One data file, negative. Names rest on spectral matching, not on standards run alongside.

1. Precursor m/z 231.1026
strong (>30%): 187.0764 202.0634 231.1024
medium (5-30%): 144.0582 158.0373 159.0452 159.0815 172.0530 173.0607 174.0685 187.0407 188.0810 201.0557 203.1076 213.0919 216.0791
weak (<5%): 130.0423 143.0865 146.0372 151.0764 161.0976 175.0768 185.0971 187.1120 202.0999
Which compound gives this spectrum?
Likely formula C14H16O3 ([M-H]-, ion C14H15O3-). Energy setting: 27.5.
Fragment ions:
- 158.0373 C10H6O2-•
- 159.0452 C10H7O2- (C4H8O lost)
- 159.0815 C11H11O- (C3H4O2 lost)
- 173.0607 C11H9O2- (C3H6O lost)
- 175.0768 C11H11O2- (C3H4O lost)
- 185.0971 C13H13O- (CH2O2 lost)
- 187.0407 C11H7O3- (C3H8 lost)
- 187.0764 C12H11O2- (C2H4O lost)
- 201.0557 C12H9O3- (C2H6 lost)
- 202.0634 C12H10O3-•
- 203.1076 C13H15O2- (CO lost)
- 213.0919 C14H13O2- (H2O lost)
- 231.1024 precursor

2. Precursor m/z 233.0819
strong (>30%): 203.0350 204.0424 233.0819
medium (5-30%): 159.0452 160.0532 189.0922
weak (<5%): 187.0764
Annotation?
The ion is C13H13O4-. Likely class: Benzopyrans. Energy setting: 27.5.
Fragment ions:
- 159.0452 C10H7O2- (C3H6O2 lost)
- 187.0764 C12H11O2- (CH2O2 lost)
- 189.0922 C12H13O2- (CO2 lost)
- 203.0350 C11H7O4- (C2H6 lost)
- 204.0424 C11H8O4-•
- 233.0819 precursor

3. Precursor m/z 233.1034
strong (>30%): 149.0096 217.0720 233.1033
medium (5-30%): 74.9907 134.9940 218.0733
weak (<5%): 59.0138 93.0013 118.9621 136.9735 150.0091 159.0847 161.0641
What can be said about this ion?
No annotation. Energy setting: 27.5.

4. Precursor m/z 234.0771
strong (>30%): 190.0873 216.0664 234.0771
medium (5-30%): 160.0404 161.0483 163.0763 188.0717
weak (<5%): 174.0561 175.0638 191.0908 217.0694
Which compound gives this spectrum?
The ion is C12H12NO4-. Energy setting: 27.5.
Fragment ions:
- 160.0404 C9H6NO2- (C3H6O2 lost)
- 163.0763 C10H11O2- (C2HNO2 lost)
- 188.0717 C11H10NO2- (CH2O2 lost)
- 190.0873 C11H12NO2- (CO2 lost)
- 216.0664 C12H10NO3- (H2O lost)
- 234.0771 precursor

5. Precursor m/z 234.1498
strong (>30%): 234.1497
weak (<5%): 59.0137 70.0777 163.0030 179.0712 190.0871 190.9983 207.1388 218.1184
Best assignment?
Likely formula C14H21NO2 ([M-H]-, ion C14H20NO2-). Likely class: Benzene and substituted derivatives. Energy setting: 27.5.
Fragment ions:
- 59.0137 C2H3O2-
- 190.0871 C11H12NO2- (C3H8 lost)
- 207.1388 C13H19O2- (HCN lost)
- 218.1184 C13H16NO2- (CH4 lost)
- 234.1497 precursor
Candidates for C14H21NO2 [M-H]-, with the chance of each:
- 2,6-ditert-butyl-4-nitrosophenol, CC(C)(C)c1cc(N=O)cc(C(C)(C)C)c1O (19%)
- not listed (81%)

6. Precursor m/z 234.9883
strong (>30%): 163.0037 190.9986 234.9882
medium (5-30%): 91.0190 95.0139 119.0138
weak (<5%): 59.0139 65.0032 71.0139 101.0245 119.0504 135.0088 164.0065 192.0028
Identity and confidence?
Likely formula C10H4O7 ([M-H]-, ion C10H3O7-). Energy setting: 27.5.

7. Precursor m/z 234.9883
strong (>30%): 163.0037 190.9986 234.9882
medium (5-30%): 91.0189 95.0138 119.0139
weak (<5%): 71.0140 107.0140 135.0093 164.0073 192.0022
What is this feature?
Likely formula C10H4O7 ([M-H]-, ion C10H3O7-). Energy setting: 27.5.

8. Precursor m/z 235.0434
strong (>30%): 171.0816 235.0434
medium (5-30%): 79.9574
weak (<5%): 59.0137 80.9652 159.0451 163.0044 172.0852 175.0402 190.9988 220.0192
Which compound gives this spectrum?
Likely formula C12H12O3S ([M-H]-, ion C12H11O3S-). Likely class: Naphthalenes. Energy setting: 27.5.
Fragment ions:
- 80.9652 HO3S-
- 171.0816 C12H11O- (O2S lost)
- 235.0434 precursor
Candidates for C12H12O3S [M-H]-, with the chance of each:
- 2,3-dimethylnaphthalene-1-sulfonic acid, Cc1cc2ccccc2c(S(=O)(=O)O)c1C (13%)
- 1,8-dimethylnaphthalene-2-sulfonic acid, Cc1cccc2ccc(S(=O)(=O)O)c(C)c12 (3%)
- not listed (84%)

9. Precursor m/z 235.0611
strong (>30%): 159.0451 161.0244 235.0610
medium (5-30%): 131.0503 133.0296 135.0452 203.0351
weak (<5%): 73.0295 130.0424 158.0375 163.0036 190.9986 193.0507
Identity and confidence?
The ion is C12H11O5-. Energy setting: 27.5.
Fragment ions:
- 131.0503 C9H7O-
- 133.0296 C8H5O2-
- 135.0452 C8H7O2-
- 159.0451 C10H7O2- (C2H4O3 lost)
- 161.0244 C9H5O3- (C3H6O2 lost)
- 203.0351 C11H7O4- (CH4O lost)
- 235.0610 precursor

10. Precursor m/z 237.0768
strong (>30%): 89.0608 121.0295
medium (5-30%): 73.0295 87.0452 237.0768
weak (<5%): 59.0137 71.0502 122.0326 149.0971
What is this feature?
Likely formula C12H14O5 ([M-H]-, ion C12H13O5-). Likely class: Benzene and substituted derivatives. Energy setting: 27.5.
Fragment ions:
- 73.0295 C3H5O2-
- 87.0452 C4H7O2-
- 89.0608 C4H9O2-
- 121.0295 C7H5O2-
- 237.0768 precursor
Candidates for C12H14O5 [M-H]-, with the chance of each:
- CC(O)C(C)OC(=O)c1ccccc1C(=O)O (in silico) (17%)
- not listed (83%)

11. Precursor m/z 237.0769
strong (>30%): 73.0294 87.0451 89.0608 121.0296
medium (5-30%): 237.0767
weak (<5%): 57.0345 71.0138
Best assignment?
Likely formula C12H14O5 ([M-H]-, ion C12H13O5-). Energy setting: 27.5.
Fragment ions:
- 73.0294 C3H5O2-
- 87.0451 C4H7O2-
- 89.0608 C4H9O2-
- 121.0296 C7H5O2-
- 237.0767 precursor
Candidates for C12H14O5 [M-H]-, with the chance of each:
- CC(O)C(C)OC(=O)c1ccccc1C(=O)O (in silico) (17%)
- not listed (83%)

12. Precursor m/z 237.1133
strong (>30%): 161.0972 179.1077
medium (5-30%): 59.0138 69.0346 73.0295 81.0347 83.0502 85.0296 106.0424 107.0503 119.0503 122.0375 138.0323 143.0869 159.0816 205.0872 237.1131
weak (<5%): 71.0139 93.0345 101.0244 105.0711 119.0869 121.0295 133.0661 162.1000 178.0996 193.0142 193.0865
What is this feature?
Likely formula C13H18O4 ([M-H]-, ion C13H17O4-). Energy setting: 27.5.
Fragment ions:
- 59.0138 C2H3O2-
- 69.0346 C4H5O-
- 71.0139 C3H3O2-
- 73.0295 C3H5O2-
- 81.0347 C5H5O-
- 83.0502 C5H7O-
- 85.0296 C4H5O2-
- 93.0345 C6H5O-
- 106.0424 C7H6O-•
- 107.0503 C7H7O-
- 119.0503 C8H7O-
- 133.0661 C9H9O-
- 143.0869 C11H11- (C2H6O4 lost)
- 159.0816 C11H11O- (C2H6O3 lost)
- 161.0972 C11H13O- (C2H4O3 lost)
- 179.1077 C11H15O2- (C2H2O2 lost)
- 205.0872 C12H13O3- (CH4O lost)
- 237.1131 precursor

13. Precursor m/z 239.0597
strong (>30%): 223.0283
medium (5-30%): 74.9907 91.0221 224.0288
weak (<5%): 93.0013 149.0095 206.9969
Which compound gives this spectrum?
C8H15O6S- fits the precursor and fragments; [M-H]- of C8H16O6S. Structure not assigned. Energy setting: 27.5.
Fragment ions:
- 74.9907 C2H3OS-
- 91.0221 C3H7OS-
- 149.0095 C4H5O6- (C4H10S lost)
- 223.0283 C7H11O6S- (CH4 lost)

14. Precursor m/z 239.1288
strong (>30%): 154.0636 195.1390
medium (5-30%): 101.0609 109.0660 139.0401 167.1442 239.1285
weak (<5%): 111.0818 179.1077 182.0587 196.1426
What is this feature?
Likely formula C13H20O4 ([M-H]-, ion C13H19O4-). Energy setting: 27.5.
Fragment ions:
- 101.0609 C5H9O2-
- 109.0660 C7H9O-
- 111.0818 C7H11O-
- 139.0401 C7H7O3-
- 154.0636 C8H10O3-•
- 167.1442 C11H19O- (C2O3 lost)
- 179.1077 C11H15O2- (C2H4O2 lost)
- 195.1390 C12H19O2- (CO2 lost)
- 239.1285 precursor
Candidates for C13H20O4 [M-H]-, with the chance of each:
- CC(C)CC(=O)C1=C(O)C(CC(C)C)OC1=O (7%)
- CC(C)(C)C(=O)C1(O)OC(=O)C=C1C(C)(C)C (in silico) (7%)
- not listed (86%)

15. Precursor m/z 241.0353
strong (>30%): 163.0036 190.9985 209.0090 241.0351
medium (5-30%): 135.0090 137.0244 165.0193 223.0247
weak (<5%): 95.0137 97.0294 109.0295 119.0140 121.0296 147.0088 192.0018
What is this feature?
Likely formula C10H10O7 ([M-H]-, ion C10H9O7-). Likely class: Benzene and substituted derivatives. Energy setting: 27.5.
Fragment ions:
- 95.0137 C5H3O2-
- 121.0296 C7H5O2-
- 137.0244 C7H5O3-
- 165.0193 C8H5O4- (C2H4O3 lost)
- 209.0090 C9H5O6- (CH4O lost)
- 223.0247 C10H7O6- (H2O lost)
- 241.0351 precursor
Candidates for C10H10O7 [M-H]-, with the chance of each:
- COC(=O)Cc1c(O)cc(O)c(C(=O)O)c1O (in silico) (12%)
- COC(=O)C(O)c1cc(C(=O)O)c(O)cc1O (7%)
- COC(=O)c1cc(C(O)C(=O)O)c(O)cc1O (4%)
- not listed (77%)

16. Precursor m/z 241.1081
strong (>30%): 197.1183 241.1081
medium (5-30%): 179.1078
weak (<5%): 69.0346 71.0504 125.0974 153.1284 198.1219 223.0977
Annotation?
Likely formula C12H18O5 ([M-H]-, ion C12H17O5-). Energy setting: 27.5.
Fragment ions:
- 179.1078 C11H15O2- (CH2O3 lost)
- 197.1183 C11H17O3- (CO2 lost)
- 241.1081 precursor

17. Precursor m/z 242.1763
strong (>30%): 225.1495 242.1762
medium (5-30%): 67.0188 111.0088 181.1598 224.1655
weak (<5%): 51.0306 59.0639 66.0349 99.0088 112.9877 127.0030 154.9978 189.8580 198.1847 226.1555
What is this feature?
Likely formula C13H25NO3 ([M-H]-, ion C13H24NO3-). Likely class: Fatty Acyls. Energy setting: 27.5.
Fragment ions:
- 66.0349 C4H4N-
- 67.0188 C4H3O-
- 99.0088 C4H3O3-
- 111.0088 C5H3O3-
- 181.1598 C12H21O- (CH3NO2 lost)
- 224.1655 C13H22NO2- (H2O lost)
- 225.1495 C13H21O3- (NH3 lost)
- 242.1762 precursor
Candidates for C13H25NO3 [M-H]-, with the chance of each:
- 13-amino-13-oxotridecanoic acid, NC(=O)CCCCCCCCCCCC(=O)O (in silico) (18%)
- not listed (82%)

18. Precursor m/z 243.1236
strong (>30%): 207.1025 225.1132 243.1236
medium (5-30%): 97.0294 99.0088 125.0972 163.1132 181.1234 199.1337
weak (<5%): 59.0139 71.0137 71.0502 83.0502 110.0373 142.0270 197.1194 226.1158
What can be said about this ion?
Level 2: 4-Oxododecanedioic acid | C12H20O5 | [M-H]- | O=C(O)CCCCCCCC(=O)CCC(=O)O. Class: Organic acids and derivatives > Keto acids and derivatives. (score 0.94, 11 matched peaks). Energy setting: 27.5.
Fragment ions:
- 59.0139 C2H3O2- acetate or sugar cross-ring ion
- 71.0502 C4H7O-
- 83.0502 C5H7O-
- 97.0294 C5H5O2-
- 99.0088 C4H3O3-
- 125.0972 C8H13O-
- 163.1132 C11H15O- (CH4O4 lost)
- 181.1234 C11H17O2- (CH2O3 lost)
- 197.1194 C11H17O3- (CH2O2 lost)
- 199.1337 C11H19O3- (CO2 lost)
- 207.1025 C12H15O3- (2 H2O lost)
- 225.1132 C12H17O4- (H2O lost)
- 243.1236 precursor

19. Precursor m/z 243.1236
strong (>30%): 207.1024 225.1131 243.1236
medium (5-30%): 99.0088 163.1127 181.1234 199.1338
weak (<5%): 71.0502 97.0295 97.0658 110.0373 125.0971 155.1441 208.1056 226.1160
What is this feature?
4-Oxododecanedioic acid, C12H20O5, [M-H]-, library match (level 2). SMILES O=C(O)CCCCCCCC(=O)CCC(=O)O Lipid shorthand: FA 12:2;O3. Energy setting: 27.5.
Fragment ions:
- 71.0502 C4H7O-
- 97.0295 C5H5O2-
- 97.0658 C6H9O-
- 99.0088 C4H3O3-
- 125.0971 C8H13O-
- 155.1441 C10H19O- (C2O4 lost)
- 163.1127 C11H15O- (CH4O4 lost)
- 181.1234 C11H17O2- (CH2O3 lost)
- 199.1338 C11H19O3- (CO2 lost)
- 207.1024 C12H15O3- (2 H2O lost)
- 225.1131 C12H17O4- (H2O lost)
- 243.1236 precursor

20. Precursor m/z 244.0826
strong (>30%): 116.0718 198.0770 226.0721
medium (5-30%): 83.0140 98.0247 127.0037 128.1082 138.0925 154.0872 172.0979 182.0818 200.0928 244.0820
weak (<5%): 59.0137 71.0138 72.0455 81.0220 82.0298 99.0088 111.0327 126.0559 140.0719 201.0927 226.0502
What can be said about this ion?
The ion is C10H14NO6-. Energy setting: 27.5.
Fragment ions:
- 82.0298 C4H4NO-
- 83.0140 C4H3O2-
- 98.0247 C4H4NO2-
- 116.0718 C5H10NO2-
- 127.0037 C5H3O4-
- 128.1082 C7H14NO-
- 138.0925 C8H12NO-
- 154.0872 C8H12NO2- (C2H2O4 lost)
- 172.0979 C8H14NO3- (C2O3 lost)
- 182.0818 C9H12NO3- (CH2O3 lost)
- 198.0770 C9H12NO4- (CH2O2 lost)
- 200.0928 C9H14NO4- (CO2 lost)
- 226.0721 C10H12NO5- (H2O lost)
- 244.0820 precursor

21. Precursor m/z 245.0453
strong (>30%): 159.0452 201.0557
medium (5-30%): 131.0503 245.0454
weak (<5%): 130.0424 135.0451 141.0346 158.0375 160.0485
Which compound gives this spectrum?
The ion is C13H9O5-. Energy setting: 27.5.
Fragment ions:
- 131.0503 C9H7O-
- 159.0452 C10H7O2- (C3H2O3 lost)
- 201.0557 C12H9O3- (CO2 lost)
- 245.0454 precursor

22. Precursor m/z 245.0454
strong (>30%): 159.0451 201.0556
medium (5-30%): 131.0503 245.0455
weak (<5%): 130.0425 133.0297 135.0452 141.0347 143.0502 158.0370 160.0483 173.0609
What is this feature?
The ion is C13H9O5-. Likely class: Phenols. Energy setting: 27.5.
Fragment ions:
- 131.0503 C9H7O-
- 143.0502 C10H7O-
- 159.0451 C10H7O2- (C3H2O3 lost)
- 201.0556 C12H9O3- (CO2 lost)
- 245.0455 precursor

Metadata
Study organism: Adiantum capillus-veneris
Mass spectrometer: Q Exactive
Data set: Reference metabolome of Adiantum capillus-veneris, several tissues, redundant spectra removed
